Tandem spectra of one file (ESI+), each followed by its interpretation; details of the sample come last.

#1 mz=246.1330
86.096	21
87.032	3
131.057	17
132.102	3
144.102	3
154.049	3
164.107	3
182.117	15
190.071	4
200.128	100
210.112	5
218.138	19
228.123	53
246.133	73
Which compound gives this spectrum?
The ion is C11H20NO5+. Likely class: Carboxylic acids and derivatives. (p = 1.00). RT 6.4 min.
Peak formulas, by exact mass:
  86.096 = C5H12N+
  182.117 = C10H16NO2+ (CH2O2 + H2O lost)
  200.128 = C10H18NO3+ (CH2O2 lost)
  210.112 = C11H16NO3+ (2 H2O lost)
  218.138 = C10H20NO4+ (CO lost)
  228.123 = C11H18NO4+ (H2O lost)
  246.133 = C11H20NO5+ precursor

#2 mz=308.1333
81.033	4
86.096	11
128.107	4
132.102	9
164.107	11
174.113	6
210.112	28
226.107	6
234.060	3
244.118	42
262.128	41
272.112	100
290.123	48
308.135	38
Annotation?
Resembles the [M+H]+ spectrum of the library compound (CC(C)CC(NC(C=O)C(O)C(O)C(O)CO)C(=O)O, m/z 294.1547); the precursor differs by +O -H2. (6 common, 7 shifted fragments) Ion C12H22NO8+, neutral C12H21NO8. The formula is firmer than the structure. RT 6.3 min.
Peak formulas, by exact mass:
  86.096 = C5H12N+
  128.107 = C7H14NO+
  132.102 = C6H14NO2+
  164.107 = C10H14NO+
  174.113 = C8H16NO3+
  210.112 = C11H16NO3+ (CH6O5 lost)
  226.107 = C11H16NO4+ (CH6O4 lost)
  234.060 = C8H12NO7+ (C4H10O lost)
  244.118 = C11H18NO5+ (CH2O2 + H2O lost)
  262.128 = C11H20NO6+ (CH2O2 lost)
  272.112 = C12H18NO6+ (2 H2O lost)
  290.123 = C12H20NO7+ (H2O lost)
  308.135 = C12H22NO8+ precursor

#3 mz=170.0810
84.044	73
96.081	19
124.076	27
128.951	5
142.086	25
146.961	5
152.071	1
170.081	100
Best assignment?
The ion is C8H12NO3+. (p = 1.00). RT 6.4 min.
Peak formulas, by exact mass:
  84.044 = C4H6NO+ (C4H6O2 lost)
  96.081 = C6H10N+ (C2H2O3 lost)
  124.076 = C7H10NO+ (CH2O2 lost)
  142.086 = C7H12NO2+ (CO lost)
  170.081 = C8H12NO3+ precursor

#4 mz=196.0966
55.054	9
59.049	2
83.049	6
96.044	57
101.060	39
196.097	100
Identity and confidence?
The ion is C10H14NO3+. (p = 0.99). RT 6.4 min.
Peak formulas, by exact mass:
  55.054 = C4H7+
  83.049 = C5H7O+
  96.044 = C5H6NO+
  101.060 = C5H9O2+ (C5H5NO lost)
  196.097 = C10H14NO3+ precursor
Candidates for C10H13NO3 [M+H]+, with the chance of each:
  5-(4-oxo-1-pyridinyl)pentanoic acid, O=C(O)CCCCn1ccc(=O)cc1, p=14%
  O=C([O-])CCCC[n+]1cccc(O)c1 (in silico), p=3%
  not listed, p=83%

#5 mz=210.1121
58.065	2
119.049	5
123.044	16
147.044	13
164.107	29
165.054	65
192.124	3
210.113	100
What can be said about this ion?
The ion is C11H16NO3+. Likely class: Carboxylic acids and derivatives. (p = 1.00). RT 6.3 min.
Peak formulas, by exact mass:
  119.049 = C8H7O+ (C3H9NO2 lost)
  123.044 = C7H7O2+ (C4H9NO lost)
  147.044 = C9H7O2+ (C2H9NO lost)
  164.107 = C10H14NO+ (CH2O2 lost)
  165.054 = C9H9O3+ (C2H7N lost)
  210.113 = C11H16NO3+ precursor

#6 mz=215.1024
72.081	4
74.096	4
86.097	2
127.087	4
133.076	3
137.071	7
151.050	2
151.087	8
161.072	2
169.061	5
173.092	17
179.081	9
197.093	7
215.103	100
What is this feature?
C9H15N2O4+; most likely C9H14N2O4 as [M+H]+. No structure assigned. (p = 0.81). RT 6.3 min.
Peak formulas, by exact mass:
  72.081 = C4H10N+
  74.096 = C4H12N+
  86.097 = C5H12N+
  127.087 = C6H11N2O+ (C3H4O3 lost)
  133.076 = C8H9N2+ (CH6O4 lost)
  137.071 = C7H9N2O+ (C2H6O3 lost)
  151.050 = C7H7N2O2+ (C2H8O2 lost)
  151.087 = C8H11N2O+ (CH2O2 + H2O lost)
  161.072 = C9H9N2O+ (3 H2O lost)
  169.061 = C7H9N2O3+ (C2H6O lost)
  173.092 = C7H13N2O3+ (C2H2O lost)
  179.081 = C9H11N2O2+ (2 H2O lost)
  197.093 = C9H13N2O3+ (H2O lost)
  215.103 = C9H15N2O4+ precursor

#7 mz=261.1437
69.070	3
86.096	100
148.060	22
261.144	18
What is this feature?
Putatively Leu-Glu (C11H20N2O5, [M+H]+): CC(C)CC(N)C(=O)NC(CCC(=O)O)C(=O)O Alternative with the same formula: Isoleucylglutamate (CCC(C)C(N)C(=O)NC(CCC(=O)O)C(=O)O). RT 6.3 min.
Peak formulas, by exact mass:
  69.070 = C5H9+
  86.096 = C5H12N+
  148.060 = C5H10NO4+
  261.144 = C11H21N2O5+ precursor

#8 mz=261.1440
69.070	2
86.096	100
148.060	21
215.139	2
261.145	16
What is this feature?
Putatively Leu-Glu (C11H20N2O5, [M+H]+): CC(C)CC(N)C(=O)NC(CCC(=O)O)C(=O)O Could also be Isoleucylglutamate (CCC(C)C(N)C(=O)NC(CCC(=O)O)C(=O)O). RT 6.4 min.
Peak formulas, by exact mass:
  69.070 = C5H9+
  86.096 = C5H12N+
  148.060 = C5H10NO4+
  215.139 = C10H19N2O3+ (CH2O2 lost)
  261.145 = C11H21N2O5+ precursor

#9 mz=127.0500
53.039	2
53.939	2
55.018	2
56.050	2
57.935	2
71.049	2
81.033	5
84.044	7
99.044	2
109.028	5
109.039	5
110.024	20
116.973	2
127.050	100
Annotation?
Tentative: Thymine (C5H6N2O2, [M+H]+), Cc1cnc(O)nc1O, or a close isomer. RT 6.3 min.
Peak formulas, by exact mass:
  56.050 = C3H6N+ (C2HNO2 lost)
  84.044 = C4H6NO+ (HNCO lost)
  109.039 = C5H5N2O+ (H2O lost)
  110.024 = C5H4NO2+ (NH3 lost)
  127.050 = C5H7N2O2+ precursor

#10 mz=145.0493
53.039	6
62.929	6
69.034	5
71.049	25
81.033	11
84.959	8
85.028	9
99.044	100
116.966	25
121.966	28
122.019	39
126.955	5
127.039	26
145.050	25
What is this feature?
The ion is C6H9O4+. (p = 1.00). RT 6.3 min.
Peak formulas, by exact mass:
  53.039 = C4H5+ (C2H4O4 lost)
  69.034 = C4H5O+ (C2H4O3 lost)
  71.049 = C4H7O+ (C2H2O3 lost)
  81.033 = C5H5O+ (CH2O2 + H2O lost)
  85.028 = C4H5O2+ (C2H4O2 lost)
  99.044 = C5H7O2+ (CH2O2 lost)
  127.039 = C6H7O3+ (H2O lost)
  145.050 = C6H9O4+ precursor

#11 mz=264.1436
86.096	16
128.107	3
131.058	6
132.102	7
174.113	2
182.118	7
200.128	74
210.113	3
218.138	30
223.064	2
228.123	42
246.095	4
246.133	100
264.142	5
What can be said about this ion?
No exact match. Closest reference: a known compound, CC(C)CC(NC(C=O)C(O)C(O)C(O)CO)C(=O)O ([M+H]+ 294.1547), shifted by -30.0106 (-CH2O). (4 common, 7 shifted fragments) Formula C11H21NO6, [M+H]+. Treat the relationship as a lead only. RT 6.4 min.
Peak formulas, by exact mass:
  86.096 = C5H12N+
  128.107 = C7H14NO+
  132.102 = C6H14NO2+
  174.113 = C8H16NO3+ (C3H6O3 lost)
  182.118 = C10H16NO2+ (CH6O4 lost)
  200.128 = C10H18NO3+ (CH2O2 + H2O lost)
  210.113 = C11H16NO3+ (3 H2O lost)
  218.138 = C10H20NO4+ (CH2O2 lost)
  228.123 = C11H18NO4+ (2 H2O lost)
  246.133 = C11H20NO5+ (H2O lost)
  264.142 = C11H22NO6+ precursor

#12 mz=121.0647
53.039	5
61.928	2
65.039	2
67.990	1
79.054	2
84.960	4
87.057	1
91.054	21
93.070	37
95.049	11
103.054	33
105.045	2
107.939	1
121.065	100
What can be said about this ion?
The ion is C8H9O+. Likely class: Benzene and substituted derivatives. (p = 1.00). RT 6.3 min.
Peak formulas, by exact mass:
  53.039 = C4H5+ (C4H4O lost)
  65.039 = C5H5+ (C3H4O lost)
  79.054 = C6H7+ (C2H2O lost)
  91.054 = C7H7+ (CH2O lost)
  93.070 = C7H9+ (CO lost)
  95.049 = C6H7O+ (C2H2 lost)
  103.054 = C8H7+ (H2O lost)
  121.065 = C8H9O+ precursor

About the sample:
Sample origin: Homo sapiens
Preparation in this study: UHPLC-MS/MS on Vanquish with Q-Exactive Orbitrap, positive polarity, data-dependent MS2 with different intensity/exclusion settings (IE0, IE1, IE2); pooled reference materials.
Extract: wet
Method: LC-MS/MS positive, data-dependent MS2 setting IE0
Material: stool
Treatment: omnivore diet
Project: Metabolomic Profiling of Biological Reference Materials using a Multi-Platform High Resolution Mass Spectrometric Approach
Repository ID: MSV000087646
